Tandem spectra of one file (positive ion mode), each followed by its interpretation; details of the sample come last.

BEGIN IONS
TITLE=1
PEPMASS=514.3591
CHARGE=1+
497.333 100 C24H49O10+ loss of NH3
465.306 100 C23H45O9+ loss of CH7NO
327.202 67 C14H31O8+ loss of C10H21NO2
289.201 48
245.175 76 C13H25O4+
215.164 59 C12H23O3+
201.149 93 C11H21O3+
183.138 717 C11H19O2+
177.112 169
171.138 284 C10H19O2+
139.112 999 C9H15O+
133.086 608
121.101 302 C9H13+
117.091 55 C6H13O2+
111.117 96 C8H15+
97.101 77 C7H13+
97.065 93 C6H9O+
95.086 87 C7H11+
93.070 127 C7H9+
89.060 900 C4H9O2+
81.070 181 C6H9+
79.054 49 C6H7+
END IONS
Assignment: Ion C24H52NO10+, likely [M+NH4]+ of C24H48O10; structure open. Observed at 498 s.
Possible structures for C24H48O10 [M+NH4]+ (probability): 0.10 COC(=O)CCCCCCCCOCCOCCOCCOCCOCCOCCOCCO (in silico); 0.90 not listed

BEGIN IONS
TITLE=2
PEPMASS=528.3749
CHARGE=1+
511.349 37
493.339 137 C25H49O9+ loss of H2O + NH3
361.259 39
317.232 75
273.206 105 C15H29O4+
273.170 53 C14H25O5+
229.180 181 C13H25O3+
229.145 49
211.170 999 C13H23O2+
185.154 49 C11H21O2+
177.112 82
167.143 197 C11H19O+
149.133 292 C11H17+
133.086 273
121.101 43 C9H13+
111.081 37
107.086 63 C8H11+
97.065 40 C6H9O+
93.070 57 C7H9+
89.060 457 C4H9O2+
83.086 74 C6H11+
81.070 58 C6H9+
END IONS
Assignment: Ion C25H54NO10+, likely [M+NH4]+ of C25H50O10; structure open. Observed at 491 s.

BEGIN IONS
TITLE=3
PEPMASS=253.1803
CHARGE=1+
253.180 954 precursor
235.170 96 C15H23O2+ loss of H2O
217.159 81 C15H21O+ loss of 2 H2O
195.138 157 C12H19O2+ loss of C3H6O
177.128 459 C12H17O+ loss of C3H8O2
167.143 156 C11H19O+ loss of C4H6O2
159.117 293 C12H15+ loss of C3H10O3
153.128 72 C10H17O+ loss of C5H8O2
149.133 999 C11H17+ loss of C4H8O3
137.096 228 C9H13O+ loss of C6H12O2
135.117 122 C10H15+ loss of C5H10O3
123.117 69 C9H15+ loss of C6H10O3
121.101 281 C9H13+ loss of C6H12O3
119.086 108 C9H11+ loss of C6H14O3
111.081 74 C7H11O+ loss of C8H14O2
109.101 499 C8H13+ loss of C7H12O3
109.065 152 C7H9O+ loss of C8H16O2
107.086 179 C8H11+ loss of C7H14O3
95.086 93 C7H11+ loss of C8H14O3
93.070 70 C7H9+ loss of C8H16O3
85.029 131 C4H5O2+ loss of C11H20O
83.086 62 C6H11+ loss of C9H14O3
END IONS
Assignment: Ion C15H25O3+, likely [M+H]+ of C15H24O3; structure open. Observed at 506 s.

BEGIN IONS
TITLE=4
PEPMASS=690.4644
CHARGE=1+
259.191 35
221.139 36
221.058 46
215.164 62 C12H23O3+
215.128 96 C11H19O4+
183.138 304 C11H19O2+
177.112 208
171.138 275 C10H19O2+
139.112 887 C9H15O+
133.086 723
131.071 56 C6H11O3+
121.101 256 C9H13+
117.091 98 C6H13O2+
111.117 93 C8H15+
97.101 72 C7H13+
97.065 83 C6H9O+
95.086 85 C7H11+
93.070 113 C7H9+
89.060 999 C4H9O2+
87.044 153 C4H7O2+
81.070 158 C6H9+
79.054 35
END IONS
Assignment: Ion C32H68NO14+, likely [M+NH4]+ of C32H64O14; structure open. Observed at 510 s.

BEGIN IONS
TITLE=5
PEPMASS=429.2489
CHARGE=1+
429.247 999 precursor
411.239 177 C22H35O7+ loss of H2O
241.144 293 C13H21O4+ loss of C9H16O4
227.128 270 C12H19O4+
203.128 404 C10H19O4+
189.112 375 C9H17O4+
149.096 67 C10H13O+
139.112 454 C9H15O+
135.081 74 C9H11O+
125.096 527 C8H13O+
121.101 413 C9H13+
111.117 55 C8H15+
107.086 173 C8H11+
97.101 514 C7H13+
97.065 93 C6H9O+
95.086 97 C7H11+
93.070 173 C7H9+
89.060 61 C4H9O2+
83.086 140 C6H11+
83.049 63 C5H7O+
81.070 223 C6H9+
79.055 98 C6H7+
END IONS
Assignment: Composition C22H37O8+; not identified further. Observed at 513 s.

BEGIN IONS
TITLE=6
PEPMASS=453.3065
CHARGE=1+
283.176 44 C12H27O7+ loss of C10H18O2
245.175 82 C13H25O4+
215.128 75 C11H19O4+
201.149 97 C11H21O3+
183.138 819 C11H19O2+
177.112 99
171.138 170 C10H19O2+
139.112 999 C9H15O+
133.086 486
121.101 358 C9H13+
111.117 110 C8H15+
107.070 31
99.044 43 C5H7O2+
97.101 113 C7H13+
97.065 118 C6H9O+
95.086 126 C7H11+
93.070 182 C7H9+
89.060 939 C4H9O2+
87.044 39
83.049 49 C5H7O+
81.070 224 C6H9+
79.055 74 C6H7+
END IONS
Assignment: Ion C22H45O9+, likely [M+H]+ of C22H44O9; structure open. Observed at 497 s.

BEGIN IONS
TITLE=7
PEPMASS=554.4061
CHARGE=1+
554.406 999 precursor
536.395 208 C31H54NO6+ loss of H2O
518.384 172 C31H52NO5+ loss of 2 H2O
500.374 61 C31H50NO4+ loss of 3 H2O
480.369 53 C28H50NO5+ loss of C3H6O2
462.358 79 C28H48NO4+ loss of C3H8O3
444.348 85 C28H46NO3+ loss of C3H10O4
426.336 23 C28H44NO2+ loss of C3H12O5
312.217 125 C17H30NO4+
294.207 54 C17H28NO3+
284.222 30 C16H30NO3+
266.212 21 C16H28NO2+
238.180 90 C14H24NO2+
156.102 131 C8H14NO2+
147.117 29 C11H15+
138.091 33 C8H12NO+
133.101 21
121.101 23 C9H13+
110.097 34 C7H12N+
107.086 25 C8H11+
102.055 28 C4H8NO2+
95.086 74 C7H11+
END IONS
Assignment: Composition C31H56NO7+; not identified further. Observed at 510 s.

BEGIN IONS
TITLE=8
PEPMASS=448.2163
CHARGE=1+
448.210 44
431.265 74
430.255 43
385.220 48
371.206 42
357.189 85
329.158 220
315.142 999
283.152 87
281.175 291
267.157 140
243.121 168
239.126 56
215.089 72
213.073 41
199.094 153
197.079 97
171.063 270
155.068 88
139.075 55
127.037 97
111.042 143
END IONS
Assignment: Unknown. Observed at 516 s.

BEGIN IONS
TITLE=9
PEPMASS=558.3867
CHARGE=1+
541.356 59
509.332 54 C25H49O10+ loss of CH7NO
245.175 55 C13H25O4+
215.164 52 C12H23O3+
201.149 62 C11H21O3+
183.138 563 C11H19O2+
177.112 186
175.133 119 C9H19O3+
171.138 280 C10H19O2+
139.112 999 C9H15O+
133.086 626
121.101 315 C9H13+
117.091 366 C6H13O2+
111.117 102 C8H15+
97.101 88 C7H13+
97.065 100 C6H9O+
95.086 89 C7H11+
93.070 132 C7H9+
89.060 958 C4H9O2+
87.044 72 C4H7O2+
81.070 184 C6H9+
79.054 49 C6H7+
END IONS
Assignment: Ion C26H56NO11+, likely [M+NH4]+ of C26H52O11; structure open. Observed at 501 s.

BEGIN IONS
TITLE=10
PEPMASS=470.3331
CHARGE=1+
453.305 214
421.280 204 C21H41O8+ loss of CH7NO
283.176 155 C12H27O7+ loss of C10H21NO2
245.175 132 C13H25O4+
215.128 163 C11H19O4+
201.149 139 C11H21O3+
183.138 926 C11H19O2+
177.112 213
171.138 362 C10H19O2+
139.112 999 C9H15O+
133.086 629
131.071 80 C6H11O3+
121.101 292 C9H13+
117.091 95 C6H13O2+
111.117 106 C8H15+
97.101 112 C7H13+
97.065 112 C6H9O+
95.086 119 C7H11+
93.070 162 C7H9+
89.060 962 C4H9O2+
87.044 132 C4H7O2+
81.070 173 C6H9+
END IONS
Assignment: Ion C22H48NO9+, likely [M+NH4]+ of C22H44O9; structure open. Observed at 500 s.

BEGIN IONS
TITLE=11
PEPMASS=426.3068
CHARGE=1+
409.280 166 C20H41O8+ loss of NH3
377.254 294 C19H37O7+ loss of CH7NO
333.227 39
289.201 117
245.175 117
239.149 136 C10H23O6+ loss of C10H21NO2
201.149 167 C11H21O3+
183.138 960 C11H19O2+
177.112 92
171.138 209 C10H19O2+
157.122 46 C9H17O2+
139.112 999 C9H15O+
133.086 503
121.101 344 C9H13+
111.117 101 C8H15+
97.101 87 C7H13+
97.065 100 C6H9O+
95.086 88 C7H11+
93.070 142 C7H9+
89.060 759 C4H9O2+
81.070 180 C6H9+
79.054 49 C6H7+
END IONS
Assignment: Ion C20H44NO8+, likely [M+NH4]+ of C20H40O8; structure open. Observed at 491 s.
Possible structures for C20H40O8 [M+NH4]+ (probability): 0.13 COC(=O)CCCCCCCCOCCOCCOCCOCCOCCO (in silico); 0.87 not listed

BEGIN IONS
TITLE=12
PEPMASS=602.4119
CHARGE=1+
585.386 54 C28H57O12+ loss of NH3
259.191 42 C14H27O4+
245.175 49 C13H25O4+
221.139 39
215.164 62 C12H23O3+
201.149 55 C11H21O3+
183.138 497 C11H19O2+
177.112 208
171.138 294 C10H19O2+
139.112 995 C9H15O+
133.086 664
121.101 301 C9H13+
117.091 94 C6H13O2+
111.117 102 C8H15+
97.101 82 C7H13+
97.065 88 C6H9O+
95.086 82 C7H11+
93.070 122 C7H9+
89.060 999 C4H9O2+
87.044 87 C4H7O2+
81.070 178 C6H9+
79.055 41 C6H7+
END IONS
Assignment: Ion C28H60NO12+, likely [M+NH4]+ of C28H56O12; structure open. Observed at 504 s.

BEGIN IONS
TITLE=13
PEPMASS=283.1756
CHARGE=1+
283.173 108 precursor
265.183 36
265.086 39
223.169 62
205.159 52
177.113 91
147.117 93
145.101 41
137.096 32
133.086 443
123.081 52
121.101 79
119.086 32
111.081 35
109.101 31
107.086 40
95.086 36
91.054 37
89.060 999 C4H9O2+ loss of C8H18O5
END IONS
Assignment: C12H26O7, [M+H]+: Hexaethylene glycol or an isomer (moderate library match). OCCOCCOCCOCCOCCOCCO Possibly an in-source product of scan 10. Observed at 498 s.

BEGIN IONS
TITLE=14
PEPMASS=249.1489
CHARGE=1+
249.149 277 precursor
231.139 92 C15H19O2+ loss of H2O
213.128 33
207.138 102 C13H19O2+ loss of C2H2O
203.143 55 C14H19O+ loss of CH2O2
189.128 70 C13H17O+ loss of C2H4O2
187.148 999 C14H19+ loss of CH2O3
185.133 57 C14H17+ loss of CH2O2 + H2O
172.125 38
161.133 101 C12H17+ loss of C3H4O3
147.117 73 C11H15+ loss of C4H6O3
145.101 56 C11H13+ loss of C4H8O3
133.101 48
123.081 721 C8H11O+ loss of C7H10O2
121.101 143 C9H13+ loss of C6H8O3
119.086 44 C9H11+ loss of C6H10O3
111.044 602 C6H7O2+ loss of C9H14O
107.086 117 C8H11+ loss of C7H10O3
101.060 40 C5H9O2+ loss of C10H12O
END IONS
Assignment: Composition C15H21O3+; not identified further. Observed at 499 s.

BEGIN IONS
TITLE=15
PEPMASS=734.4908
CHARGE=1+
221.058 117
215.165 39
215.128 203 C11H19O4+
184.074 36
183.138 208 C11H19O2+
177.112 197
171.138 225 C10H19O2+
139.112 707 C9H15O+
133.086 597
131.070 50 C6H11O3+
125.096 41 C8H13O+
121.101 217 C9H13+
117.091 92 C6H13O2+
111.117 75 C8H15+
99.044 43 C5H7O2+
97.101 86 C7H13+
97.065 60 C6H9O+
95.086 83 C7H11+
93.070 116 C7H9+
89.060 999 C4H9O2+
87.044 160 C4H7O2+
81.070 117 C6H9+
END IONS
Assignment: Ion C34H72NO15+, likely [M+NH4]+ of C34H68O15; structure open. Observed at 512 s.

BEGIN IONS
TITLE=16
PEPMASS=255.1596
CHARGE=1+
255.159 620 precursor
237.149 127 C14H21O3+ loss of H2O
197.118 145 C11H17O3+ loss of C3H6O
195.138 999 C12H19O2+ loss of C2H4O2
181.086 170 C10H13O3+ loss of C4H10O
177.128 167 C12H17O+ loss of C2H6O3
167.071 220 C9H11O3+ loss of C5H12O
159.117 267 C12H15+ loss of C2H8O4
151.148 111 C11H19+ loss of C3H4O4
149.133 195 C11H17+ loss of C3H6O4
139.076 954 C8H11O2+ loss of C6H12O2
137.096 501 C9H13O+ loss of C5H10O3
135.117 158 C10H15+ loss of C4H8O4
125.060 226 C7H9O2+ loss of C7H14O2
123.081 223 C8H11O+ loss of C6H12O3
121.101 306 C9H13+ loss of C5H10O4
119.086 148 C9H11+ loss of C5H12O4
111.081 227 C7H11O+ loss of C7H12O3
109.101 298 C8H13+ loss of C6H10O4
107.086 162 C8H11+ loss of C6H12O4
95.086 264 C7H11+ loss of C7H12O4
93.070 119 C7H9+ loss of C7H14O4
END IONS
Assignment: Composition C14H23O4+; not identified further. Observed at 512 s.

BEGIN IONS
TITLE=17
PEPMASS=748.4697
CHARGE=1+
229.144 999 C12H21O4+
215.128 40
133.086 123
125.096 76 C8H13O+
97.101 51 C7H13+
89.060 196 C4H9O2+
END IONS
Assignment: Ion C34H70NO16+, likely [M+NH4]+ of C34H66O16; structure open. Observed at 489 s.
Possible structures for C34H66O16 [M+NH4]+ (probability): 0.09 COC(=O)CCCCCCCC(=O)OCCOCCOCCOCCOCCOCCOCCOCCOCCOCCOCCOCCO (in silico); 0.03 O=C(O)CCCCCCCCC(=O)OCCOCCOCCOCCOCCOCCOCCOCCOCCOCCOCCOCCO (in silico); 0.88 not listed

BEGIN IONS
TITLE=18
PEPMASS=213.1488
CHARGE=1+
213.149 176 precursor
195.138 566 C12H19O2+ loss of H2O
171.138 44 C10H19O2+ loss of C2H2O
167.143 33
149.133 33
139.076 127 C8H11O2+ loss of C4H10O
127.076 999 C7H11O2+ loss of C5H10O
121.101 35
111.081 55 C7H11O+ loss of C5H10O2
109.101 73 C8H13+ loss of C4H8O3
109.065 53 C7H9O+ loss of C5H12O2
107.086 35
95.086 33
83.086 85 C6H11+ loss of C6H10O3
81.070 42 C6H9+ loss of C6H12O3
END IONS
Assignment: Composition C12H21O3+; not identified further. Observed at 523 s.

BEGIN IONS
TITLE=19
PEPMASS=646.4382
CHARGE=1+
629.411 39
245.175 40 C13H25O4+
215.164 66 C12H23O3+
201.148 44 C11H21O3+
183.138 428 C11H19O2+
177.112 197
171.138 317 C10H19O2+
145.101 41 C11H13+
139.112 999 C9H15O+
133.086 679
131.070 38
121.101 291 C9H13+
117.091 99 C6H13O2+
111.117 98 C8H15+
97.101 83 C7H13+
97.065 93 C6H9O+
95.086 83 C7H11+
93.070 125 C7H9+
89.060 976 C4H9O2+
87.044 107 C4H7O2+
81.070 169 C6H9+
79.054 42 C6H7+
END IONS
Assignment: Ion C30H64NO13+, likely [M+NH4]+ of C30H60O13; structure open. Likely class: Fatty Acyls. Observed at 506 s.

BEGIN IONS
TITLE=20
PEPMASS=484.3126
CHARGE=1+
435.260 110 C21H39O9+ loss of CH7NO
389.254 117 C20H37O7+ loss of C2H9NO3
377.253 89 C19H37O7+ loss of C3H9NO3
245.175 113 C13H25O4+
201.149 94 C11H21O3+
183.138 456 C11H19O2+
171.138 274 C10H19O2+
157.123 151 C9H17O2+
147.102 297 C7H15O3+
139.112 999 C9H15O+
133.086 278
131.070 158 C6H11O3+
121.101 322 C9H13+
111.117 91 C8H15+
103.075 356 C5H11O2+
103.039 833 C4H7O3+
97.065 113 C6H9O+
95.086 126 C7H11+
93.070 138 C7H9+
89.060 416 C4H9O2+
87.044 283 C4H7O2+
81.070 217 C6H9+
END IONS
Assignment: Ion C22H46NO10+, likely [M+NH4]+ of C22H42O10; structure open. Likely class: Carboxylic acids and derivatives. Observed at 508 s.

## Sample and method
Source given for the study: environmental samples
Instrument: Q Exactive
Material: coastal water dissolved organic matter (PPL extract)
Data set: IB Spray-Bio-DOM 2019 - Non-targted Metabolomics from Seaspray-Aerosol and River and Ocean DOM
